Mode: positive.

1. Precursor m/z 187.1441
53.0088 46
72.0447 71 C3H6NO+ (C6H13NO lost)
72.0810 89 C4H10N+ (C5H9NO2 lost)
86.0964 564 C5H12N+ (C4H7NO2 lost)
87.8758 65
88.0216 385
101.0711 63 C4H9N2O+ (C5H10O lost)
128.1069 924 C7H14NO+ (C2H5NO lost)
145.1333 999 C7H17N2O+ (C2H2O lost)
146.0602 74
187.1443 108 C9H19N2O2+ precursor
ID: The ion is C9H19N2O2+. Possibly formed in the source. (p = 1.00). Observed at 40 s.

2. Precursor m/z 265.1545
55.9913 45
101.0599 68 C5H9O2+ (C9H12N2O lost)
105.0699 234 C8H9+ (C6H12N2O3 lost)
134.0965 80 C9H12N+ (C5H9NO3 lost)
165.1024 313 C9H13N2O+ (C5H8O2 lost)
178.0840 57
262.0157 56
265.1545 999 C14H21N2O3+ precursor
ID: The ion is C14H21N2O3+. (p = 0.98). Observed at 44 s.

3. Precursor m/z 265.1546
69.8915 26
72.0811 29 C4H10N+ (piece *CCCCN)
73.9444 31
89.1074 36 C4H13N2+ (piece *NCCCCN)
145.0284 133 C9H5O2+ (C5H16N2O lost)
177.0547 999 C10H9O3+ feruloyl acylium
182.2340 31
245.1915 32
245.9292 31
248.1288 48 C14H18NO3+ (NH3 lost)
265.1548 132 C14H21N2O3+ precursor
ID: Putatively Feruloylputrescine (C14H20N2O3, [M+H]+): COc1cc(C=CC(=O)NCCCCN)ccc1O. Observed at 111 s.

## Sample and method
Source: Rattus
MS platform: Q Exactive
Preparation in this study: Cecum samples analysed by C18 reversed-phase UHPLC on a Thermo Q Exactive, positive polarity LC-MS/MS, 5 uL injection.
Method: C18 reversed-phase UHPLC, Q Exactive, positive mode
Material: cecum
Data set: SEED - Rat Cecum
Tags: SEED, CMI, rat, cecum
